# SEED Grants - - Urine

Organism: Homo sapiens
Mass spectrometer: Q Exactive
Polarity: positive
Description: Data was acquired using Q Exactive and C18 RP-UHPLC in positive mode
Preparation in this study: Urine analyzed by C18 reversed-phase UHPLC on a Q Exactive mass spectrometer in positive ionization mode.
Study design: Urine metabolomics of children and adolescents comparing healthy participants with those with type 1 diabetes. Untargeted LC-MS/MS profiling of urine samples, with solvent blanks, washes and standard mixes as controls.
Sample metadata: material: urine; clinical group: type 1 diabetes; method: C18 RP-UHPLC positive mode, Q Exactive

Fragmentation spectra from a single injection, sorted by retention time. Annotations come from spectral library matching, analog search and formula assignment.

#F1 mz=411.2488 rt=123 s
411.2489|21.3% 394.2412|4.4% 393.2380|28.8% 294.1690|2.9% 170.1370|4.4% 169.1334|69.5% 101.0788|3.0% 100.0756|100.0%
Ion formula probably C21H35N2O6+. Estimated probability 0.53.
Peak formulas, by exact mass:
100.0756: C5H10NO+
169.1334: C9H17N2O+
393.2380: C21H33N2O5+ loss of H2O
411.2489: C21H35N2O6+ precursor

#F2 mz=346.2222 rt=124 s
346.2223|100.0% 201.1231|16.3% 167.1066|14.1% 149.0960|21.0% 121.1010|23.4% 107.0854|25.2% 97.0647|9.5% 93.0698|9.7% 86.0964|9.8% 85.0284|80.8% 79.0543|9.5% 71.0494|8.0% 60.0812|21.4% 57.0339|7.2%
Level 3: CAR 10:1;O2 | C17H31NO6 | [M+H]+. Only the carbons, unsaturation and extra oxygens of the chain are known.
Peak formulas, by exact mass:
57.0339: C3H5O+
60.0812: C3H10N+
71.0494: C4H7O+
79.0543: C6H7+
85.0284: C4H5O2+
86.0964: C5H12N+
93.0698: C7H9+
97.0647: C6H9O+
107.0854: C8H11+
121.1010: C9H13+
149.0960: C10H13O+
167.1066: C10H15O2+
346.2223: C17H32NO6+ precursor

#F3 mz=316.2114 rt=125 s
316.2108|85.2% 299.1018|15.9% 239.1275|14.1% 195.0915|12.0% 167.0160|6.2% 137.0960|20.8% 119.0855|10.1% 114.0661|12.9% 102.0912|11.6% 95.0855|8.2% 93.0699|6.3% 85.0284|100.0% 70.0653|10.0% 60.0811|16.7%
acylcarnitine; CAR 9:1;O; C16H29NO5; [M+H]+.
Peak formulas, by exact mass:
60.0811: C3H10N+
70.0653: C4H8N+
85.0284: C4H5O2+
93.0699: C7H9+
95.0855: C7H11+
102.0912: C5H12NO+
119.0855: C9H11+
137.0960: C9H13O+
239.1275: C13H19O4+ loss of C3H11NO
316.2108: C16H30NO5+ precursor

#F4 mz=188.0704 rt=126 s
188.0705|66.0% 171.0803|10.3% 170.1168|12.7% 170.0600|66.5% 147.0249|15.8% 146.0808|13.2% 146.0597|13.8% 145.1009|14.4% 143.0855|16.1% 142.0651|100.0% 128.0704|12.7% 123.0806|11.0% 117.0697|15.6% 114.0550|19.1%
Ion formula C11H10NO2+; adduct and structure open. May be an in-source fragment. Estimated probability 1.00.
Peak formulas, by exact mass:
117.0697: C9H9+ loss of C2HNO2
142.0651: C10H8N+ loss of CH2O2
146.0597: C9H8NO+ loss of C2H2O
170.0600: C11H8NO+ loss of H2O
188.0705: C11H10NO2+ precursor

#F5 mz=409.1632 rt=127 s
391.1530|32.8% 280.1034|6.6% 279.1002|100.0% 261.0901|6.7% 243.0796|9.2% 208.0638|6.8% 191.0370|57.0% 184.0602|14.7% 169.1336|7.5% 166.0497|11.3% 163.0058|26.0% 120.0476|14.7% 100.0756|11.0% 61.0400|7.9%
Ion C16H29N2O8S+, likely [M+H]+ of C16H28N2O8S; structure open. Estimated probability 0.95.
Peak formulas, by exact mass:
100.0756: C5H10NO+
120.0476: C4H10NOS+
163.0058: C5H7O4S+
166.0497: C8H8NO3+
169.1336: C9H17N2O+
184.0602: C8H10NO4+
191.0370: C7H11O4S+
208.0638: C7H14NO4S+
243.0796: C10H15N2O3S+
261.0901: C10H17N2O4S+
279.1002: C10H19N2O5S+
391.1530: C16H27N2O7S+ loss of H2O

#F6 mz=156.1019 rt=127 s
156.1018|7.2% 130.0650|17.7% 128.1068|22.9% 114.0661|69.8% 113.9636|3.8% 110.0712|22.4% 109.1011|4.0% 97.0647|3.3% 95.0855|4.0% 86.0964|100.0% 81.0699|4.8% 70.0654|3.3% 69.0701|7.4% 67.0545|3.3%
Ion formula C8H14NO2+; adduct and structure open. Estimated probability 1.00.
Peak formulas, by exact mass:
69.0701: C5H9+ loss of C3H5NO2
81.0699: C6H9+ loss of C2H5NO2
86.0964: C5H12N+ loss of C3H2O2
95.0855: C7H11+ loss of CH3NO2
128.1068: C7H14NO+ loss of CO
156.1018: C8H14NO2+ precursor
Possible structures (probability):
N-Acetyl-allo-isoleucine, CCC(C)C(NC(C)=O)C(=O)O as [M+H-H2O]+: 0.12
4-butyl-2-methyl-4H-1,3-oxazol-5-one, CCCCC1N=C(C)OC1=O as [M+H]+: 0.07
N-acetyl-l-leucine, CC(=O)NC(CC(C)C)C(=O)O as [M+H-H2O]+: 0.06
4-[(2S)-butan-2-yl]-2-methyl-4H-1,3-oxazol-5-one, CCC(C)C1N=C(C)OC1=O as [M+H]+: 0.05
2-methyl-4-(2-methylpropyl)-4H-1,3-oxazol-5-one, CC1=NC(CC(C)C)C(=O)O1 as [M+H]+: 0.04
not listed: 0.66

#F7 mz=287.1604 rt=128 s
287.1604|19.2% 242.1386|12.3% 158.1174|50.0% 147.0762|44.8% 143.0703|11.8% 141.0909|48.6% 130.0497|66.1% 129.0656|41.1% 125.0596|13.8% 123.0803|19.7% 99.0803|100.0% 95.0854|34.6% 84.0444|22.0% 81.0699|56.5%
Ion C13H23N2O5+, likely [M+H]+ of C13H22N2O5; structure open. Class: Carboxylic acids and derivatives. Estimated probability 0.96.
Peak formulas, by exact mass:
81.0699: C6H9+
84.0444: C4H6NO+
95.0854: C7H11+
99.0803: C6H11O+
123.0803: C8H11O+
125.0596: C7H9O2+
129.0656: C5H9N2O2+
130.0497: C5H8NO3+
141.0909: C8H13O2+
143.0703: C7H11O3+
147.0762: C5H11N2O3+
158.1174: C8H16NO2+
242.1386: C12H20NO4+ loss of CH3NO
287.1604: C13H23N2O5+ precursor

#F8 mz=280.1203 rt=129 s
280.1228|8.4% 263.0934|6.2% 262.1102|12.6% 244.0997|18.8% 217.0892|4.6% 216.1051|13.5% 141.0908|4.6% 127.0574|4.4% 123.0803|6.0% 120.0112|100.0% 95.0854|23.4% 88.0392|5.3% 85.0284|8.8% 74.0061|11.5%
Ion C11H22NO5S+, likely [M+H]+ of C11H21NO5S; structure open. Estimated probability 0.99.
Peak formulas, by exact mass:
74.0061: C2H4NS+
85.0284: C4H5O2+
88.0392: C3H6NO2+
95.0854: C7H11+
120.0112: C3H6NO2S+
123.0803: C8H11O+
127.0574: C7H11S+
141.0908: C8H13O2+
216.1051: C10H18NO2S+ loss of CH2O2 + H2O
217.0892: C10H17O3S+ loss of CH5NO2
244.0997: C11H18NO3S+ loss of 2 H2O
262.1102: C11H20NO4S+ loss of H2O
280.1228: C11H22NO5S+ precursor
Possible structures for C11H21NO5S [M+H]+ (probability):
CCCCCC(O)C(SCC(N)C(=O)O)C(=O)O (in silico): 0.15
not listed: 0.85

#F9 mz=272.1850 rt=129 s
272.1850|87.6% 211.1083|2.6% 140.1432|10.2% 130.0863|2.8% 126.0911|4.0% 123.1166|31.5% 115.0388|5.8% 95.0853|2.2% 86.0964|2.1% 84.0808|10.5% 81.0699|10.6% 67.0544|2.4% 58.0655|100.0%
Ion C14H26NO4+, likely [M+H]+ of C14H25NO4; structure open. Class: Fatty Acyls. Estimated probability 0.97.
Peak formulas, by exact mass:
58.0655: C3H8N+
81.0699: C6H9+
84.0808: C5H10N+
115.0388: C5H7O3+
123.1166: C9H15+
126.0911: C7H12NO+
140.1432: C9H18N+
272.1850: C14H26NO4+ precursor
Possible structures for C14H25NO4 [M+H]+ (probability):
COC(=O)CCC(=O)OC1CC(C)(C)NC(C)(C)C1: 0.25
CC1(C)CC(OC(=O)CCCC(=O)O)CC(C)(C)N1: 0.23
CC(CC(=O)OC1CC(C)(C)NC(C)(C)C1)C(=O)O: 0.04
not listed: 0.48

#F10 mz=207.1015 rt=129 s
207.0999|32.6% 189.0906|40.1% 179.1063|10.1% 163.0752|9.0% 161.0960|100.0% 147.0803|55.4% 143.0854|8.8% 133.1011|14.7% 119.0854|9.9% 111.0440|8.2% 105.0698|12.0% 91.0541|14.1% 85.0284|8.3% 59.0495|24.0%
Ion formula C12H15O3+; adduct and structure open. Estimated probability 1.00.
Peak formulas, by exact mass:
59.0495: C3H7O+
85.0284: C4H5O2+
91.0541: C7H7+
105.0698: C8H9+
111.0440: C6H7O2+ loss of C6H8O
119.0854: C9H11+ loss of C3H4O3
133.1011: C10H13+ loss of C2H2O3
143.0854: C11H11+ loss of CH2O2 + H2O
147.0803: C10H11O+ loss of C2H4O2
161.0960: C11H13O+ loss of CH2O2
163.0752: C10H11O2+ loss of C2H4O
179.1063: C11H15O2+ loss of CO
189.0906: C12H13O2+ loss of H2O
207.0999: C12H15O3+ precursor

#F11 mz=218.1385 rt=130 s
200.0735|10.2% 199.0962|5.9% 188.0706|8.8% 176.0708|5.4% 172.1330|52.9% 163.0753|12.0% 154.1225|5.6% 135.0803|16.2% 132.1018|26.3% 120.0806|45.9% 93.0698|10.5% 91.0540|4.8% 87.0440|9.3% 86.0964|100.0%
Ion formula C10H20NO4+; adduct and structure open. Estimated probability 1.00.
Peak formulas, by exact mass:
86.0964: C5H12N+
87.0440: C4H7O2+
91.0540: C7H7+
93.0698: C7H9+
120.0806: C8H10N+ loss of C2H10O4
132.1018: C6H14NO2+ loss of C4H6O2
135.0803: C9H11O+ loss of CH9NO3
154.1225: C9H16NO+ loss of CH2O2 + H2O
172.1330: C9H18NO2+ loss of CH2O2

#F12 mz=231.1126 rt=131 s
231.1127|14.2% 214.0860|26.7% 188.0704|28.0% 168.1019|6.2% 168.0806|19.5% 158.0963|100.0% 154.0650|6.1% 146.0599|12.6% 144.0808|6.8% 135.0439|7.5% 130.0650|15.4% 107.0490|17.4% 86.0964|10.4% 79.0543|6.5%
C13H14N2O2, [M+H]+: Tetrahydroharman-3-carboxylic acid or an isomer (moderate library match). c1cccc2c3c([nH]c12)C(C)NC(C(=O)O)C3.
Peak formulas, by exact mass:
130.0650: C9H8N+
144.0808: C10H10N+ loss of C3H5NO2
146.0599: C9H8NO+ loss of C4H7NO
154.0650: C11H8N+ loss of C2H7NO2
158.0963: C11H12N+ loss of C2H3NO2
168.0806: C12H10N+ loss of CH5NO2
188.0704: C11H10NO2+ loss of C2H5N
214.0860: C13H12NO2+ loss of NH3
231.1127: C13H15N2O2+ precursor

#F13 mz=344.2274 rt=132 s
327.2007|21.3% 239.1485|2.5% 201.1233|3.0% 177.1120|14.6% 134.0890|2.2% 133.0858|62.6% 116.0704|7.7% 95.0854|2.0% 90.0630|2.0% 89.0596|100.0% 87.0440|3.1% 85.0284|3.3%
[M+NH4]+ of C14H30O8: heptaethylene glycol, OCCOCCOCCOCCOCCOCCOCCO. Estimated probability 0.96.
Peak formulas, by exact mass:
89.0596: C4H9O2+ (*CCOCCO)
133.0858: C6H13O3+ (*CCOCCOCCO)
177.1120: C8H17O4+ (*CCOCCOCCOCCO)
327.2007: C14H31O8+ loss of NH3
Possible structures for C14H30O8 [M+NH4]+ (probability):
heptaethylene glycol, OCCOCCOCCOCCOCCOCCOCCO: 0.96
not listed: 0.04

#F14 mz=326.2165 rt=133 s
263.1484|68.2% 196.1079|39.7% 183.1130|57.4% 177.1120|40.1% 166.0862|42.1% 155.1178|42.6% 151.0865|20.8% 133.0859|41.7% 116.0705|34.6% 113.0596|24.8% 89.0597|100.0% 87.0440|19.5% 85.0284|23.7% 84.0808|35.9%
Ion formula C14H32NO7+; adduct and structure open. This ion alone may not settle the call. Estimated probability 0.96.
Peak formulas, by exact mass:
84.0808: C5H10N+
85.0284: C4H5O2+
87.0440: C4H7O2+
89.0597: C4H9O2+
113.0596: C6H9O2+
116.0705: C5H10NO2+
133.0859: C6H13O3+
166.0862: C9H12NO2+
177.1120: C8H17O4+
263.1484: C12H23O6+ loss of C2H9NO

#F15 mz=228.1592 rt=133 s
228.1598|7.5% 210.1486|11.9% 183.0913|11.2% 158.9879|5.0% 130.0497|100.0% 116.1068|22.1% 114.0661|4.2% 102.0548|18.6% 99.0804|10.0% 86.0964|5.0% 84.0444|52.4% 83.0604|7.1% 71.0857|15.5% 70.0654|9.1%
Ion formula C12H22NO3+; adduct and structure open. Estimated probability 0.98.
Peak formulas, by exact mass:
70.0654: C4H8N+
71.0857: C5H11+
84.0444: C4H6NO+
86.0964: C5H12N+
99.0804: C6H11O+
102.0548: C4H8NO2+
116.1068: C6H14NO+
130.0497: C5H8NO3+ loss of C7H14
210.1486: C12H20NO2+ loss of H2O
228.1598: C12H22NO3+ precursor
Possible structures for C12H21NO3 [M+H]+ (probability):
CCCCCC(C)OC(=O)C1CCC(=O)N1 (in silico): 0.11
not listed: 0.89

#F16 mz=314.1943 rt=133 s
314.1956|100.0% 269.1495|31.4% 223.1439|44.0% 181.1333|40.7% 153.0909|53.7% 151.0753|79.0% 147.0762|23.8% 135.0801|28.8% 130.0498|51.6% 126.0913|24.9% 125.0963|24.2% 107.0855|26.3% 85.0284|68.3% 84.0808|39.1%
acylcarnitine; CAR 9:2;O; C16H27NO5; [M+H]+.
Peak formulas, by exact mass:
84.0808: C5H10N+
85.0284: C4H5O2+
107.0855: C8H11+
125.0963: C8H13O+
126.0913: C7H12NO+
130.0498: C5H8NO3+
135.0801: C9H11O+
151.0753: C9H11O2+
153.0909: C9H13O2+
314.1956: C16H28NO5+ precursor

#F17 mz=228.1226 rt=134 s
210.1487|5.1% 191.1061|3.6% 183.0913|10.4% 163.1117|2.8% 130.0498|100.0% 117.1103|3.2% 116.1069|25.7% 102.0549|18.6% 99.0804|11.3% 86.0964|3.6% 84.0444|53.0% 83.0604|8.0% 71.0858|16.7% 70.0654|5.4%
Ion formula C11H18NO4+; adduct and structure open. Estimated probability 1.00.
Peak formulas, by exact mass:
70.0654: C4H8N+
71.0858: C5H11+
84.0444: C4H6NO+
99.0804: C6H11O+
102.0549: C4H8NO2+
116.1069: C6H14NO+
130.0498: C5H8NO3+ loss of C6H10O

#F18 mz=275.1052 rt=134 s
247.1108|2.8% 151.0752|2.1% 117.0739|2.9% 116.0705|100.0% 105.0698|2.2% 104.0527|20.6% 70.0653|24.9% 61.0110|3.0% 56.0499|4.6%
Ion C11H19N2O4S+, likely [M+H]+ of C11H18N2O4S; structure open. Estimated probability 1.00.
Peak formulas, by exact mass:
56.0499: C3H6N+
70.0653: C4H8N+
104.0527: C4H10NS+
116.0705: C5H10NO2+
Possible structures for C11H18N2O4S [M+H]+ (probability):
CSCCC(NC=O)C(=O)N1CCCC1C(=O)O (in silico): 0.23
not listed: 0.77

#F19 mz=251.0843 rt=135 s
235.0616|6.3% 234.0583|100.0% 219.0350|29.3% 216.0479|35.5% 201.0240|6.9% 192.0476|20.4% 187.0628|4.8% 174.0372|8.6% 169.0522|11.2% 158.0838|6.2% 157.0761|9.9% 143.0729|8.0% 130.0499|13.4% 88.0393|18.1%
Ion C12H15N2O2S+, likely [M+H]+ of C12H14N2O2S; structure open. Estimated probability 0.99.
Peak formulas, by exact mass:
88.0393: C3H6NO2+
157.0761: C10H9N2+ loss of C2H6O2S
169.0522: C11H7NO+•
174.0372: C10H8NS+ loss of C2H7NO2
192.0476: C10H10NOS+ loss of C2H5NO
216.0479: C12H10NOS+ loss of H2O + NH3
219.0350: C11H9NO2S+•
234.0583: C12H12NO2S+ loss of NH3
Possible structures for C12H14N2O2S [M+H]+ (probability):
CSc1[nH]c2ccccc2c1CC(N)C(=O)O (in silico): 0.18
not listed: 0.82

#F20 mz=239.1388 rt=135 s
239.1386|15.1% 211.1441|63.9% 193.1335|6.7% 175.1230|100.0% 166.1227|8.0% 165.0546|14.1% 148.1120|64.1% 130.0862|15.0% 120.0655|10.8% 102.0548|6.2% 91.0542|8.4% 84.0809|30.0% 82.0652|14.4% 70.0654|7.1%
Ion formula probably C12H19N2O3+. Estimated probability 0.82.
Peak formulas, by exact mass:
70.0654: C4H8N+
82.0652: C5H8N+
84.0809: C5H10N+
91.0542: C7H7+
102.0548: C4H8NO2+
120.0655: C4H10NO3+
130.0862: C6H12NO2+
148.1120: C10H14N+ loss of C2H5NO3
165.0546: C9H9O3+ loss of C3H10N2
166.1227: C10H16NO+ loss of C2H3NO2
175.1230: C11H15N2+ loss of CH2O2 + H2O
193.1335: C11H17N2O+ loss of CH2O2
211.1441: C11H19N2O2+ loss of CO
239.1386: C12H19N2O3+ precursor
Possible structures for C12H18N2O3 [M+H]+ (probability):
2-amino-6-(2-formyl-5-methylpyrrol-1-yl)hexanoic acid, Cc1ccc(C=O)n1CCCCC(N)C(=O)O (in silico): 0.19
not listed: 0.81

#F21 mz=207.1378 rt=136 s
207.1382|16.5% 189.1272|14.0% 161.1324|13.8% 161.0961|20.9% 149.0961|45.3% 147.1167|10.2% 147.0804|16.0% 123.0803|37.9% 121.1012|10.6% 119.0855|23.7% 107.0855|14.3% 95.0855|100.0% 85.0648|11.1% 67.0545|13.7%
Ion formula C13H19O2+; adduct and structure open. Estimated probability 1.00.
Peak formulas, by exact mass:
67.0545: C5H7+
85.0648: C5H9O+
95.0855: C7H11+
107.0855: C8H11+
119.0855: C9H11+ loss of C4H8O2
121.1012: C9H13+ loss of C4H6O2
123.0803: C8H11O+ loss of C5H8O
147.0804: C10H11O+ loss of C3H8O
147.1167: C11H15+ loss of C2H4O2
149.0961: C10H13O+ loss of C3H6O
161.0961: C11H13O+ loss of C2H6O
161.1324: C12H17+ loss of CH2O2
189.1272: C13H17O+ loss of H2O
207.1382: C13H19O2+ precursor

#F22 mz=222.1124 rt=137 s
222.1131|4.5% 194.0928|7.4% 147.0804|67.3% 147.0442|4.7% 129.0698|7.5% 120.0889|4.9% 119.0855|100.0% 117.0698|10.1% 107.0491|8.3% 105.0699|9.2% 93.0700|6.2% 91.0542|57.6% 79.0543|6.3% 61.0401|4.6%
Ion formula C12H16NO3+; adduct and structure open. Estimated probability 1.00.
Peak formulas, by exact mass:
79.0543: C6H7+
91.0542: C7H7+
93.0700: C7H9+
105.0699: C8H9+
107.0491: C7H7O+
117.0698: C9H9+
119.0855: C9H11+
129.0698: C10H9+ loss of C2H7NO3
147.0442: C9H7O2+ loss of C3H9NO
147.0804: C10H11O+ loss of C2H5NO2
222.1131: C12H16NO3+ precursor

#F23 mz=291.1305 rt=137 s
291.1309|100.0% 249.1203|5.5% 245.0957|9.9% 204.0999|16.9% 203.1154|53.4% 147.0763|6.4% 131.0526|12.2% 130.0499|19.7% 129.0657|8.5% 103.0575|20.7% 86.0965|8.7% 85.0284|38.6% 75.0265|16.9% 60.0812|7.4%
Ion C13H20N2NaO4+, likely [M+Na]+ of C13H20N2O4; structure open. This ion alone may not settle the call. Estimated probability 0.90.
Peak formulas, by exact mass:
60.0812: C3H10N+
85.0284: C4H5O2+
86.0965: C5H12N+
129.0657: C5H9N2O2+
130.0499: C5H8NO3+
147.0763: C5H11N2O3+
203.1154: C10H16N2NaO+ loss of C3H4O3
204.0999: C10H15NNaO2+ loss of C3H5NO2
249.1203: C11H18N2NaO3+ loss of C2H2O
291.1309: C13H20N2NaO4+ precursor

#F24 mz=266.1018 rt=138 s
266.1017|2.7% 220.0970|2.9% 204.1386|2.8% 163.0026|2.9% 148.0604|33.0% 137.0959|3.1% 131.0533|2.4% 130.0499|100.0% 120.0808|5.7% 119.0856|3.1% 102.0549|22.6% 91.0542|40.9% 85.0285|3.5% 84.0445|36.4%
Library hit: N-Phenylacetylglutamic acid; C13H15NO5; [M+H]+; O=C(O)CCC(NC(=O)Cc1ccccc1)C(=O)O.
Peak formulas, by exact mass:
84.0445: C4H6NO+
85.0285: C4H5O2+
91.0542: C7H7+ benzyl/tropylium
102.0549: C4H8NO2+
130.0499: C5H8NO3+
148.0604: C5H10NO4+ (*NC(CCC(=O)O)C(=O)O)
220.0970: C12H14NO3+ loss of CH2O2
266.1017: C13H16NO5+ precursor

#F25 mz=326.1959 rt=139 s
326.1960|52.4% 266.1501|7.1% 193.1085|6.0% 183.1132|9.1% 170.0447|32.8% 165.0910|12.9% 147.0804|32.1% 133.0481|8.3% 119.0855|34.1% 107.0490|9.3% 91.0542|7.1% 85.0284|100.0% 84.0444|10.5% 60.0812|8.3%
Level 3: CAR 10:3;O | C17H27NO5 | [M+H]+. Only the carbons, unsaturation and extra oxygens of the chain are known.
Peak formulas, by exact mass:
60.0812: C3H10N+
84.0444: C4H6NO+
85.0284: C4H5O2+
91.0542: C7H7+
107.0490: C7H7O+
119.0855: C9H11+
147.0804: C10H11O+
165.0910: C10H13O2+
170.0447: C7H8NO4+
326.1960: C17H28NO5+ precursor

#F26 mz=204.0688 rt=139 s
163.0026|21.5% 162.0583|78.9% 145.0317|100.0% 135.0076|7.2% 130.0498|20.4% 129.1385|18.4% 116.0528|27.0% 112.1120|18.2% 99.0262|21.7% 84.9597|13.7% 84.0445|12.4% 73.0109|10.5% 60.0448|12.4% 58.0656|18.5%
Ion C8H14NO3S+, likely [M+H]+ of C8H13NO3S; structure open. Estimated probability 0.95.
Peak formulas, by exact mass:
58.0656: C3H8N+
60.0448: C2H6NO+
73.0109: C3H5S+
84.0445: C4H6NO+
99.0262: C5H7S+
112.1120: C7H14N+ loss of CO3S
116.0528: C5H10NS+ loss of C3H4O3
130.0498: C5H8NO3+ loss of C3H6S
145.0317: C6H9O2S+ loss of C2H5NO
162.0583: C6H12NO2S+ loss of C2H2O
Possible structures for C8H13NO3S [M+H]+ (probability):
3-acetyl-2-ethyl-1,3-thiazolidine-4-carboxylic acid, CCC1SCC(C(=O)O)N1C(C)=O: 0.22
N-acetyl-S-allylcysteine, C=CCSCC(NC(C)=O)C(=O)O: 0.12
not listed: 0.66

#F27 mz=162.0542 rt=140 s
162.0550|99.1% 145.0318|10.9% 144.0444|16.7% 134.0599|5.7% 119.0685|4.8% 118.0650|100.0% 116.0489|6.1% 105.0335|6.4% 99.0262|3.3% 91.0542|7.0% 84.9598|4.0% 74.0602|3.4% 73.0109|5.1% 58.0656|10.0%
Ion C9H8NO2+, likely [M+H]+ of C9H7NO2; structure open. Estimated probability 0.99.
Peak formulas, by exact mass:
91.0542: C7H7+ loss of C2HNO2
105.0335: C7H5O+ loss of C2H3NO
116.0489: C8H6N+ loss of CH2O2
118.0650: C8H8N+ loss of CO2
134.0599: C8H8NO+ loss of CO
144.0444: C9H6NO+ loss of H2O
162.0550: C9H8NO2+ precursor

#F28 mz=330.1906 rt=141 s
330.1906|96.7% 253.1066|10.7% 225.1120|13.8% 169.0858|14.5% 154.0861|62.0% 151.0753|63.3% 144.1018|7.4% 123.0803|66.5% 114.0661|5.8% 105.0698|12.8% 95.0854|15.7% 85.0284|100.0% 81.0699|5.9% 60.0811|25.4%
acylcarnitine; CAR 9:2;O2; C16H27NO6; [M+H]+.
Peak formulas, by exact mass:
60.0811: C3H10N+
81.0699: C6H9+
85.0284: C4H5O2+
95.0854: C7H11+
105.0698: C8H9+
123.0803: C8H11O+
144.1018: C7H14NO2+
151.0753: C9H11O2+
154.0861: C8H12NO2+
169.0858: C9H13O3+
225.1120: C12H17O4+
253.1066: C13H17O5+ loss of C3H11NO
330.1906: C16H28NO6+ precursor

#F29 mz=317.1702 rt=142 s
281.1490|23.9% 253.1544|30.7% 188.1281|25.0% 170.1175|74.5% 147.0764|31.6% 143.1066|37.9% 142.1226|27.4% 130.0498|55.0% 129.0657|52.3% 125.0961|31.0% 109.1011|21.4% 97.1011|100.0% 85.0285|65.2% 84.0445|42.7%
Ion C14H25N2O6+, likely [M+H]+ of C14H24N2O6; structure open. Class: Carboxylic acids and derivatives. Estimated probability 1.00.
Peak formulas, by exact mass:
84.0445: C4H6NO+
85.0285: C4H5O2+
97.1011: C7H13+
109.1011: C8H13+
125.0961: C8H13O+
129.0657: C5H9N2O2+
130.0498: C5H8NO3+
142.1226: C8H16NO+
143.1066: C8H15O2+
147.0764: C5H11N2O3+
170.1175: C9H16NO2+
188.1281: C9H18NO3+
253.1544: C13H21N2O3+ loss of CH2O2 + H2O
281.1490: C14H21N2O4+ loss of 2 H2O

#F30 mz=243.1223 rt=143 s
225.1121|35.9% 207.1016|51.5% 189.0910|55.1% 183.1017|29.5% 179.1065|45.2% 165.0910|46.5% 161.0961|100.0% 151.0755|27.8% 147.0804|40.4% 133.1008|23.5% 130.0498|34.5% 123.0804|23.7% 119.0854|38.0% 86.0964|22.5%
Formula C12H18O5 ([M+H]+), rings plus double bonds: 4. No structure assigned.
Peak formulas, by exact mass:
119.0854: C9H11+
123.0804: C8H11O+
133.1008: C10H13+
147.0804: C10H11O+ loss of C2H8O4
151.0755: C9H11O2+ loss of C3H8O3
161.0961: C11H13O+ loss of CH6O4
165.0910: C10H13O2+ loss of C2H6O3
179.1065: C11H15O2+ loss of CH2O2 + H2O
183.1017: C10H15O3+ loss of C2H4O2
189.0910: C12H13O2+ loss of 3 H2O
207.1016: C12H15O3+ loss of 2 H2O
225.1121: C12H17O4+ loss of H2O

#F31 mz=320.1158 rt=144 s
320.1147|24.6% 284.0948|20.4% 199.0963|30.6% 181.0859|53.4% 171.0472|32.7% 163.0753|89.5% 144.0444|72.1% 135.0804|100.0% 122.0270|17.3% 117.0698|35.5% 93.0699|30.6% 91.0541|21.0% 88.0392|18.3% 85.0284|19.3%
Ion C13H22NO6S+, likely [M+H]+ of C13H21NO6S; structure open. Estimated probability 0.94.
Peak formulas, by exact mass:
85.0284: C4H5O2+
88.0392: C3H6NO2+
91.0541: C7H7+
93.0699: C7H9+
117.0698: C9H9+
122.0270: C3H8NO2S+
135.0804: C9H11O+
144.0444: C9H6NO+
163.0753: C10H11O2+
171.0472: C8H11O2S+
181.0859: C10H13O3+
199.0963: C10H15O4+
284.0948: C13H18NO4S+ loss of 2 H2O
320.1147: C13H22NO6S+ precursor

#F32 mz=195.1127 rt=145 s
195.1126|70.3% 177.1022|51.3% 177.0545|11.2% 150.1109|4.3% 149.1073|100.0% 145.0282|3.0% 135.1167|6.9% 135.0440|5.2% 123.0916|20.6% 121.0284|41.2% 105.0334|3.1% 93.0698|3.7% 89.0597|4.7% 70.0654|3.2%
Ion formula C10H15N2O2+; adduct and structure open. Estimated probability 1.00.
Peak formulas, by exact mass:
121.0284: C7H5O2+ loss of C3H10N2
123.0916: C7H11N2+ loss of C3H4O2
135.0440: C8H7O2+ loss of C2H8N2
149.1073: C9H13N2+ loss of CH2O2
177.1022: C10H13N2O+ loss of H2O
195.1126: C10H15N2O2+ precursor

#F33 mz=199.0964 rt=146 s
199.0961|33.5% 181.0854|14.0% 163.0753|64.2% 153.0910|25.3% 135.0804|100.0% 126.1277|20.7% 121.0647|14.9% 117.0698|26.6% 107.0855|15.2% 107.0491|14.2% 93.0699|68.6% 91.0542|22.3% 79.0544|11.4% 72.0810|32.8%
Ion formula C10H15O4+; adduct and structure open. Estimated probability 1.00. Possibly an in-source product of F31.
Peak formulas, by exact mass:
79.0544: C6H7+
91.0542: C7H7+
93.0699: C7H9+
107.0491: C7H7O+ loss of C3H8O3
107.0855: C8H11+ loss of C2H4O4
117.0698: C9H9+ loss of CH6O4
121.0647: C8H9O+ loss of C2H6O3
135.0804: C9H11O+ loss of CH2O2 + H2O
153.0910: C9H13O2+ loss of CH2O2
163.0753: C10H11O2+ loss of 2 H2O
181.0854: C10H13O3+ loss of H2O
199.0961: C10H15O4+ precursor
